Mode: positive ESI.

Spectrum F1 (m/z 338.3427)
1. 95.0859[8]
2. 97.1015[13] [C7H13+]
3. 111.1173[10] [C8H15+]
4. 114.0918[10] [C6H12NO+]
5. 128.1076[8] [C7H14NO+]
6. 135.1174[8] [C10H15+]
7. 149.1331[8] [C11H17+]
8. 303.3060[25] [C22H39+ (loss of H2O + NH3)]
9. 321.3168[29] [C22H41O+ (loss of NH3)]
10. 338.3431[100] [C22H44NO+ (precursor)]
-> FA 22:1 amide, C22H43NO, [M+H]+ (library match). The chain is known only by its carbons and double bonds. (fatty acid amide). Eluted at 848 s.

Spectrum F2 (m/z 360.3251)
1. 94.0654[4] [C6H8N+]
2. 315.1740[1]
3. 360.3273[100] [C22H43NNaO+ (precursor)]
-> [M+Na]+ of FA 22:1 amide, C22H43NO. Another ion of the same compound would help confirm this. Confidence 0.93. Eluted at 857 s.

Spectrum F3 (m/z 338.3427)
1. 95.0859[8]
2. 97.1016[14] [C7H13+]
3. 111.1173[10] [C8H15+]
4. 114.0919[10] [C6H12NO+]
5. 128.1076[8] [C7H14NO+]
6. 135.1175[8] [C10H15+]
7. 149.1333[8] [C11H17+]
8. 303.3062[27] [C22H39+ (loss of H2O + NH3)]
9. 321.3169[28] [C22H41O+ (loss of NH3)]
10. 338.3435[100] [C22H44NO+ (precursor)]
-> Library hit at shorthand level: FA 22:1 amide | C22H43NO | [M+H]+. Belongs to fatty acid amide. Eluted at 857 s.

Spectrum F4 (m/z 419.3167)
1. 95.0858[10] [C7H11+]
2. 97.1014[7] [C7H13+]
3. 109.1017[15] [C8H13+]
4. 121.1016[7] [C9H13+]
5. 123.0807[14] [C8H11O+]
6. 123.1172[15] [C9H15+]
7. 137.1331[9] [C10H17+]
8. 149.0239[100] [C8H5O3+]
9. 149.1331[7] [C11H17+]
10. 331.2977[7]
-> Ion formula C26H43O4+; adduct and structure open. Likely class: Benzene and substituted derivatives. Confidence 0.91. Eluted at 866 s.

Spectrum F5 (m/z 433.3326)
1. 95.0855[35] [C7H11+]
2. 97.1017[38] [C7H13+]
3. 109.1015[82] [C8H13+]
4. 111.1168[37] [C8H15+]
5. 123.0810[38] [C8H11O+]
6. 123.1172[74] [C9H15+]
7. 137.1322[33] [C10H17+]
8. 149.0241[100] [C8H5O3+]
9. 151.1483[41] [C11H19+]
10. 415.3602[29]
-> Ion formula C27H45O4+; adduct and structure open. Confidence 0.90. Eluted at 873 s.

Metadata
Species: Homo sapiens
MS platform: LTQ Orbitrap Velos
Preparation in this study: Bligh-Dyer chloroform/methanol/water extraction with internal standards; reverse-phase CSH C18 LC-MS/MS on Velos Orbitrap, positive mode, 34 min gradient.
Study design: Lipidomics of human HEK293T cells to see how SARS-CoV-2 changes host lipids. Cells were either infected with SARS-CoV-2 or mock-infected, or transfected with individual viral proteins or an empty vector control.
Run details: treatment: SARS-CoV-2 infection (USA-WA1/2020); material: cells; strain: HEK293T-ACE2; time: 24 h
Title: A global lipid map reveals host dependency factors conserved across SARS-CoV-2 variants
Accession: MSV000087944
